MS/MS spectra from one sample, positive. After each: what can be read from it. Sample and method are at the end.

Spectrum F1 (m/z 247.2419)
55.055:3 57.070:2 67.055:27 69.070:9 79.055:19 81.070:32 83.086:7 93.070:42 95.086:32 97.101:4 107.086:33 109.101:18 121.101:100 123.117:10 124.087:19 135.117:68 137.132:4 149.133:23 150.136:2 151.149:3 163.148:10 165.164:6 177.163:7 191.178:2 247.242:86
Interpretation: Composition C18H31+; not identified further. Retention time: 457 s.
Peak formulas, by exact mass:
67.055: C5H7+ (loss of C13H24)
69.070: C5H9+ (loss of C13H22)
79.055: C6H7+ (loss of C12H24)
81.070: C6H9+ (loss of C12H22)
83.086: C6H11+ (loss of C12H20)
93.070: C7H9+ (loss of C11H22)
95.086: C7H11+ (loss of C11H20)
107.086: C8H11+ (loss of C10H20)
109.101: C8H13+ (loss of C10H18)
121.101: C9H13+ (loss of C9H18)
123.117: C9H15+ (loss of C9H16)
135.117: C10H15+ (loss of C8H16)
149.133: C11H17+ (loss of C7H14)
163.148: C12H19+ (loss of C6H12)
165.164: C12H21+ (loss of C6H10)
177.163: C13H21+ (loss of C5H10)
247.242: precursor

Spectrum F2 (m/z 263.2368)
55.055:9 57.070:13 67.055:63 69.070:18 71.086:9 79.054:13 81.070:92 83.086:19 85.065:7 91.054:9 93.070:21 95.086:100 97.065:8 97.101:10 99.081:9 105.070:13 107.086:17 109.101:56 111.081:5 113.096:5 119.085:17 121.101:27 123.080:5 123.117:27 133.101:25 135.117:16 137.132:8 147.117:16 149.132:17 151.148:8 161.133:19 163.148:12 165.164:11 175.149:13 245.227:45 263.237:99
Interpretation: Composition C18H31O+; not identified further. Retention time: 465 s.
Peak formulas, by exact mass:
55.055: C4H7+
57.070: C4H9+
67.055: C5H7+ (loss of C13H24O)
69.070: C5H9+ (loss of C13H22O)
71.086: C5H11+ (loss of C13H20O)
79.054: C6H7+ (loss of C12H24O)
81.070: C6H9+ (loss of C12H22O)
83.086: C6H11+ (loss of C12H20O)
85.065: C5H9O+ (loss of C13H22)
91.054: C7H7+ (loss of C11H24O)
93.070: C7H9+ (loss of C11H22O)
95.086: C7H11+ (loss of C11H20O)
97.065: C6H9O+ (loss of C12H22)
97.101: C7H13+ (loss of C11H18O)
99.081: C6H11O+ (loss of C12H20)
105.070: C8H9+ (loss of C10H22O)
107.086: C8H11+ (loss of C10H20O)
109.101: C8H13+ (loss of C10H18O)
111.081: C7H11O+ (loss of C11H20)
113.096: C7H13O+ (loss of C11H18)
119.085: C9H11+ (loss of C9H20O)
121.101: C9H13+ (loss of C9H18O)
123.080: C8H11O+ (loss of C10H20)
123.117: C9H15+ (loss of C9H16O)
133.101: C10H13+ (loss of C8H18O)
135.117: C10H15+ (loss of C8H16O)
137.132: C10H17+ (loss of C8H14O)
147.117: C11H15+ (loss of C7H16O)
149.132: C11H17+ (loss of C7H14O)
151.148: C11H19+ (loss of C7H12O)
161.133: C12H17+ (loss of C6H14O)
163.148: C12H19+ (loss of C6H12O)
165.164: C12H21+ (loss of C6H10O)
175.149: C13H19+ (loss of C5H12O)
245.227: C18H29+ (loss of H2O)
263.237: precursor

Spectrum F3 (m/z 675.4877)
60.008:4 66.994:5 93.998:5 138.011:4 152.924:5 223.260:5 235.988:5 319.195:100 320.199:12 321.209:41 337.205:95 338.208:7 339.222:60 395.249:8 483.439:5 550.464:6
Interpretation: Unassigned. Retention time: 462 s.

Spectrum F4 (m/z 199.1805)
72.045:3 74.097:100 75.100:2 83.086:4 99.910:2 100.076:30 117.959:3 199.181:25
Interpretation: Ion C11H23N2O+, likely [M+H]+ of C11H22N2O; structure open. Retention time: 446 s.
Peak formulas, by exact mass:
74.097: C4H12N+ (loss of C7H11NO)
100.076: C5H10NO+ (loss of C6H13N)
199.181: precursor
Ranked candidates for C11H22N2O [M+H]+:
0.20 3-cyclohexyl-1,1-diethylurea, CCN(CC)C(=O)NC1CCCCC1
0.80 other

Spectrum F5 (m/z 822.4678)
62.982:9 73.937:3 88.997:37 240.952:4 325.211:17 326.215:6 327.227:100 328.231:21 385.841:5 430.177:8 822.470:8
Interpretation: Not annotated. Retention time: 463 s.

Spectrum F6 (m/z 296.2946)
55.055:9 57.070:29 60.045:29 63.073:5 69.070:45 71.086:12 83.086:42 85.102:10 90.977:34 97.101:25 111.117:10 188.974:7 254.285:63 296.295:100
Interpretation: Composition C19H38NO+; not identified further. Retention time: 706 s.
Peak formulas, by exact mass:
55.055: C4H7+
57.070: C4H9+
60.045: C2H6NO+
69.070: C5H9+
71.086: C5H11+
83.086: C6H11+
85.102: C6H13+
97.101: C7H13+ (loss of C12H25NO)
111.117: C8H15+ (loss of C11H23NO)
254.285: C17H36N+ (loss of C2H2O)
296.295: precursor

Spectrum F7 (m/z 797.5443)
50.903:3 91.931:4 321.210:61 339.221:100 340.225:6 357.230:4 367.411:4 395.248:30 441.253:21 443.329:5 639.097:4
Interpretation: Unknown. Retention time: 457 s.

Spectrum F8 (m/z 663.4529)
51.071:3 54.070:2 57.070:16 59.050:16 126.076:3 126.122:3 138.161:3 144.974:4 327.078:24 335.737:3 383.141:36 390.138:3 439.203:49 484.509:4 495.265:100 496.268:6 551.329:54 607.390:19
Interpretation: Unknown. Retention time: 621 s.

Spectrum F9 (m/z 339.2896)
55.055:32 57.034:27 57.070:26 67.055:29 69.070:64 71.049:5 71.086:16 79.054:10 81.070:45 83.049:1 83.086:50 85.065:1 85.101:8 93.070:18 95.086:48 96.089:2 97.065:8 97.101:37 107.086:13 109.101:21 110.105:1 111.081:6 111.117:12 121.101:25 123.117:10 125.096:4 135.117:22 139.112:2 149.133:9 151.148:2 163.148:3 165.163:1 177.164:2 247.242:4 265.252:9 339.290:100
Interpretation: Composition C21H39O3+; not identified further. Retention time: 456 s.
Peak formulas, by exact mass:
55.055: C4H7+
57.034: C3H5O+
57.070: C4H9+
67.055: C5H7+
69.070: C5H9+
71.049: C4H7O+
71.086: C5H11+
79.054: C6H7+
81.070: C6H9+
83.086: C6H11+
85.101: C6H13+
93.070: C7H9+
95.086: C7H11+
97.065: C6H9O+
97.101: C7H13+
107.086: C8H11+
109.101: C8H13+
111.081: C7H11O+
111.117: C8H15+
121.101: C9H13+
123.117: C9H15+
125.096: C8H13O+
135.117: C10H15+
149.133: C11H17+ (loss of C10H22O3)
163.148: C12H19+ (loss of C9H20O3)
247.242: C18H31+ (loss of C3H8O3)
265.252: C18H33O+ (loss of C3H6O2)
339.290: precursor

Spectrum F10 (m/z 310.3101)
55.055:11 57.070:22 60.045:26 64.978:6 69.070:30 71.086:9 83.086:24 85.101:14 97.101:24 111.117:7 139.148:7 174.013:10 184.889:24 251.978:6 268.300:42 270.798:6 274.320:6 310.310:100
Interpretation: Composition C20H40NO+; not identified further. Retention time: 706 s.
Peak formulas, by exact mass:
55.055: C4H7+
57.070: C4H9+
60.045: C2H6NO+
69.070: C5H9+
71.086: C5H11+
83.086: C6H11+
85.101: C6H13+
97.101: C7H13+
111.117: C8H15+ (loss of C12H25NO)
139.148: C10H19+ (loss of C10H21NO)
268.300: C18H38N+ (loss of C2H2O)
310.310: precursor
Ranked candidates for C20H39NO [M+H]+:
0.30 N-[(Z)-octadec-9-enyl]acetamide, CCCCCCCCC=CCCCCCCCCNC(C)=O
0.70 other

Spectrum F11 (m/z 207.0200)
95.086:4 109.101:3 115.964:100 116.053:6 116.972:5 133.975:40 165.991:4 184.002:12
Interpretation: Unassigned. Retention time: 471 s.

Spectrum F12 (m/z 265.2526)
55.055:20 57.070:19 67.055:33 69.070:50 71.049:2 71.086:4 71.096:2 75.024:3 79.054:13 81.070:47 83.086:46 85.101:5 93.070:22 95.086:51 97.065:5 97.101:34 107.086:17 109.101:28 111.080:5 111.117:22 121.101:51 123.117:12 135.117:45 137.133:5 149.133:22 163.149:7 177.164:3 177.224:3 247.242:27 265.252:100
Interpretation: [M+H-H2O]+ of FA 18:1, C18H34O2; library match, given at the level the spectrum supports. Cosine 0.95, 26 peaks. Retention time: 495 s.
Peak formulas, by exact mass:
55.055: C4H7+
57.070: C4H9+
67.055: C5H7+ (loss of C13H26O)
69.070: C5H9+ (loss of C13H24O)
71.049: C4H7O+ (loss of C14H26)
71.086: C5H11+ (loss of C13H22O)
79.054: C6H7+ (loss of C12H26O)
81.070: C6H9+ (loss of C12H24O)
83.086: C6H11+ (loss of C12H22O)
85.101: C6H13+ (loss of C12H20O)
93.070: C7H9+ (loss of C11H24O)
95.086: C7H11+ (loss of C11H22O)
97.065: C6H9O+ (loss of C12H24)
97.101: C7H13+ (loss of C11H20O)
107.086: C8H11+ (loss of C10H22O)
109.101: C8H13+ (loss of C10H20O)
111.080: C7H11O+ (loss of C11H22)
111.117: C8H15+ (loss of C10H18O)
121.101: C9H13+ (loss of C9H20O)
123.117: C9H15+ (loss of C9H18O)
135.117: C10H15+ (loss of C8H18O)
137.133: C10H17+ (loss of C8H16O)
149.133: C11H17+ (loss of C7H16O)
163.149: C12H19+ (loss of C6H14O)
177.164: C13H21+ (loss of C5H12O)
247.242: C18H31+ (loss of H2O)
265.252: precursor

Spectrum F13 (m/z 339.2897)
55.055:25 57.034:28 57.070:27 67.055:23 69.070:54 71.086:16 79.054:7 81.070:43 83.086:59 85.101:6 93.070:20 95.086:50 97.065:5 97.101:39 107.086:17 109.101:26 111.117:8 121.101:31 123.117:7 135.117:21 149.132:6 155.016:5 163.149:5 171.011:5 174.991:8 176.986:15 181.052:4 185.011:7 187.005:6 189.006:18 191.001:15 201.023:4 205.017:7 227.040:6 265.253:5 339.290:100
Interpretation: Ion C21H39O3+, likely [M+H-H2O]+ of C21H40O4; structure open. Likely class: Glycerolipids. Retention time: 497 s.
Peak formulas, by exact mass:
55.055: C4H7+
57.034: C3H5O+
57.070: C4H9+
67.055: C5H7+
69.070: C5H9+
71.086: C5H11+
79.054: C6H7+
81.070: C6H9+
83.086: C6H11+
85.101: C6H13+
93.070: C7H9+
95.086: C7H11+
97.065: C6H9O+
97.101: C7H13+
107.086: C8H11+
109.101: C8H13+
111.117: C8H15+
121.101: C9H13+
123.117: C9H15+
135.117: C10H15+
149.132: C11H17+ (loss of C10H22O3)
163.149: C12H19+ (loss of C9H20O3)
265.253: C18H33O+ (loss of C3H6O2)
339.290: precursor

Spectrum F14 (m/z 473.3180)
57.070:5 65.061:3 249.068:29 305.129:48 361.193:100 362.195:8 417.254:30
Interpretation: Ion C29H46O3P+, likely [M+H]+ of C29H45O3P; structure open. Likely class: Benzene and substituted derivatives. Retention time: 533 s.
Peak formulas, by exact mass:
57.070: C4H9+
249.068: C13H14O3P+
305.129: C17H22O3P+ (loss of C12H24)
361.193: C21H30O3P+ (loss of C8H16)
417.254: C25H38O3P+ (loss of C4H8)
Ranked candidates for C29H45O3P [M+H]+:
0.25 CC(C)(C)c1ccc(OP(C)(=O)Oc2ccc(C(C)(C)C)cc2C(C)(C)C)c(C(C)(C)C)c1
0.14 bis(2,4-ditert-butylphenyl) methyl phosphite, COP(Oc1ccc(C(C)(C)C)cc1C(C)(C)C)Oc1ccc(C(C)(C)C)cc1C(C)(C)C
0.11 Cc1cc(C(C)(C)C)c(OP(O)Oc2ccc(C(C)(C)C)cc2C(C)(C)C)c(C(C)(C)C)c1
0.50 other

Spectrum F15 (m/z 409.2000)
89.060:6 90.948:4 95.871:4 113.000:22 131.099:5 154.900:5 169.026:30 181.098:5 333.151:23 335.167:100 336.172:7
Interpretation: Unassigned. Retention time: 464 s.

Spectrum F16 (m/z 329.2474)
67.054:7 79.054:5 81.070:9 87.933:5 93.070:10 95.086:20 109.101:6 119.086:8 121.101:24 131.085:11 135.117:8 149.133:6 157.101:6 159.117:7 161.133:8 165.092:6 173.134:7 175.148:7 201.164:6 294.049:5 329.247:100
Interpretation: Composition C22H33O2+; not identified further. Retention time: 452 s.
Peak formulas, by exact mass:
67.054: C5H7+
79.054: C6H7+
81.070: C6H9+
93.070: C7H9+
95.086: C7H11+
109.101: C8H13+
119.086: C9H11+
121.101: C9H13+
131.085: C10H11+ (loss of C12H22O2)
135.117: C10H15+ (loss of C12H18O2)
149.133: C11H17+ (loss of C11H16O2)
157.101: C12H13+ (loss of C10H20O2)
159.117: C12H15+ (loss of C10H18O2)
161.133: C12H17+ (loss of C10H16O2)
175.148: C13H19+ (loss of C9H14O2)
201.164: C15H21+ (loss of C7H12O2)
329.247: precursor

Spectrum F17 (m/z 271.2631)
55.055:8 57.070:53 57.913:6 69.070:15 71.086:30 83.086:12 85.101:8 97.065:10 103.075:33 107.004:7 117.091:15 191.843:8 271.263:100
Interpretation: Ion C17H35O2+, likely [M+H]+ of C17H34O2; structure open. Likely class: Fatty Acyls. Retention time: 540 s.
Peak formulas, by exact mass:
55.055: C4H7+
57.070: C4H9+
69.070: C5H9+
71.086: C5H11+
83.086: C6H11+ (loss of C11H24O2)
85.101: C6H13+ (loss of C11H22O2)
97.065: C6H9O+ (loss of C11H26O)
103.075: C5H11O2+ (loss of C12H24)
117.091: C6H13O2+ (loss of C11H22)
271.263: precursor

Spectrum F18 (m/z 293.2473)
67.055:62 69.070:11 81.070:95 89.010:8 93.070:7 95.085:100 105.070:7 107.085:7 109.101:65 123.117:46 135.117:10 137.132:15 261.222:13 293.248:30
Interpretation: Composition C19H33O2+; not identified further. Likely class: Fatty Acyls. Retention time: 496 s.
Peak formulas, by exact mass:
67.055: C5H7+
69.070: C5H9+
81.070: C6H9+
93.070: C7H9+
95.085: C7H11+ (loss of C12H22O2)
105.070: C8H9+ (loss of C11H24O2)
107.085: C8H11+ (loss of C11H22O2)
109.101: C8H13+ (loss of C11H20O2)
123.117: C9H15+ (loss of C10H18O2)
135.117: C10H15+ (loss of C9H18O2)
137.132: C10H17+ (loss of C9H16O2)
261.222: C18H29O+ (loss of CH4O)
293.248: precursor

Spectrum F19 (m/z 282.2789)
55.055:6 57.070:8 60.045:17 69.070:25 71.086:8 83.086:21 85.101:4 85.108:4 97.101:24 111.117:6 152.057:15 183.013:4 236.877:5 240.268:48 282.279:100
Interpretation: Composition C18H36NO+; not identified further. Retention time: 705 s.
Peak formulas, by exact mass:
55.055: C4H7+
57.070: C4H9+
60.045: C2H6NO+
69.070: C5H9+
71.086: C5H11+
83.086: C6H11+ (loss of C12H25NO)
85.101: C6H13+ (loss of C12H23NO)
97.101: C7H13+ (loss of C11H23NO)
111.117: C8H15+ (loss of C10H21NO)
240.268: C16H34N+ (loss of C2H2O)
282.279: precursor
Ranked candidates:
0.44 N-[(E)-hexadec-2-enyl]acetamide, CCCCCCCCCCCCCC=CCNC(C)=O as [M+H]+
0.08 N-[(2S,3R)-3-hydroxyhexadecan-2-yl]acetamide, CCCCCCCCCCCCCC(O)C(C)NC(C)=O as [M+H-H2O]+
0.48 other

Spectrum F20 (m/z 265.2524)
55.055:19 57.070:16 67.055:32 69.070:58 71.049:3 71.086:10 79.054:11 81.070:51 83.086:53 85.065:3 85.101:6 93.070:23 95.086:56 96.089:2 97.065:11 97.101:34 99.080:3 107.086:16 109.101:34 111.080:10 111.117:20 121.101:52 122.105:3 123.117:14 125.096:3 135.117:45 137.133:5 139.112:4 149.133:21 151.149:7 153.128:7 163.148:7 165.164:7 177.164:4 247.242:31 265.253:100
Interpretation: Composition C18H33O+; not identified further. Likely class: Fatty Acyls. Retention time: 456 s.
Peak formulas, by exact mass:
55.055: C4H7+
57.070: C4H9+
67.055: C5H7+ (loss of C13H26O)
69.070: C5H9+ (loss of C13H24O)
71.049: C4H7O+ (loss of C14H26)
71.086: C5H11+ (loss of C13H22O)
79.054: C6H7+ (loss of C12H26O)
81.070: C6H9+ (loss of C12H24O)
83.086: C6H11+ (loss of C12H22O)
85.065: C5H9O+ (loss of C13H24)
85.101: C6H13+ (loss of C12H20O)
93.070: C7H9+ (loss of C11H24O)
95.086: C7H11+ (loss of C11H22O)
97.065: C6H9O+ (loss of C12H24)
97.101: C7H13+ (loss of C11H20O)
99.080: C6H11O+ (loss of C12H22)
107.086: C8H11+ (loss of C10H22O)
109.101: C8H13+ (loss of C10H20O)
111.080: C7H11O+ (loss of C11H22)
111.117: C8H15+ (loss of C10H18O)
121.101: C9H13+ (loss of C9H20O)
123.117: C9H15+ (loss of C9H18O)
125.096: C8H13O+ (loss of C10H20)
135.117: C10H15+ (loss of C8H18O)
137.133: C10H17+ (loss of C8H16O)
139.112: C9H15O+ (loss of C9H18)
149.133: C11H17+ (loss of C7H16O)
151.149: C11H19+ (loss of C7H14O)
153.128: C10H17O+ (loss of C8H16)
163.148: C12H19+ (loss of C6H14O)
165.164: C12H21+ (loss of C6H12O)
177.164: C13H21+ (loss of C5H12O)
247.242: C18H31+ (loss of H2O)
265.253: precursor

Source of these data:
Organism: Mus musculus
Acquired on: Q Exactive
Extract: methanol-water (1:1)
Method: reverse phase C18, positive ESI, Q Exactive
Material: ileum
Data set: ABX 3D Mouse Plates 1-16
Keywords: 3DMouse
